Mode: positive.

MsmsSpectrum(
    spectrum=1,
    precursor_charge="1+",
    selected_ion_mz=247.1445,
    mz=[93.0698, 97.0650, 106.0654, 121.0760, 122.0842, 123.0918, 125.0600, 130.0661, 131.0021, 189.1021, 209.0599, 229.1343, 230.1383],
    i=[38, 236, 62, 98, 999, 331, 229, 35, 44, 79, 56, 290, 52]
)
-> Tentative composition C14H19N2O2+. (p = 0.76). RT = 8.2 min.
Peaks:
- 229.1343: C14H17N2O+ (H2O lost)
- 189.1021: C11H13N2O+ (C3H6O lost)
- 125.0600: C7H9O2+
- 123.0918: C7H11N2+
- 122.0842: C7H10N2+•
- 121.0760: C7H9N2+
- 106.0654: C7H8N+
- 97.0650: C6H9O+

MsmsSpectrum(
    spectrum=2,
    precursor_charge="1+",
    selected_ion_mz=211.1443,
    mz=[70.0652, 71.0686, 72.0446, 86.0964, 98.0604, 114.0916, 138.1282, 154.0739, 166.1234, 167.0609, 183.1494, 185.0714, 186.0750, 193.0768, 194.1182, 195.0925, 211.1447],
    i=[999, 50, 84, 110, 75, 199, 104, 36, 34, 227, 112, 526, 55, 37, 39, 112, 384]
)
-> Ion formula C11H19N2O2+; adduct and structure open. Class: Carboxylic acids and derivatives. (p = 1.00). RT = 8.3 min.
Peaks:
- 211.1447: precursor
- 183.1494: C10H19N2O+ (CO lost)
- 138.1282: C9H16N+ (C2H3NO2 lost)
- 114.0916: C6H12NO+ (C5H7NO lost)
- 98.0604: C5H8NO+
- 86.0964: C5H12N+
- 72.0446: C3H6NO+
- 70.0652: C4H8N+

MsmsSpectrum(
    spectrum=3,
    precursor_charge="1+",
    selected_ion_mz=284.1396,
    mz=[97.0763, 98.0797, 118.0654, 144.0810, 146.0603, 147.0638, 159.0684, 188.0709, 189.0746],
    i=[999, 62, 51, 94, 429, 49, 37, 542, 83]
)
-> Ion formula C16H18N3O2+; adduct and structure open. (p = 0.94). RT = 8.5 min.
Peaks:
- 188.0709: C11H10NO2+ (C5H8N2 lost)
- 146.0603: C9H8NO+
- 144.0810: C10H10N+
- 118.0654: C8H8N+
- 97.0763: C5H9N2+

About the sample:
Instrument: maXis
Preparation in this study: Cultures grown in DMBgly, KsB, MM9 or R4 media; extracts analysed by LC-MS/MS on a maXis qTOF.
Medium: DMBgly
Run type: medium control
Data set: Dataset Creation from GNPS Molcular Networking - Pseudomonas, streptomycetes, and Nocardia spp.
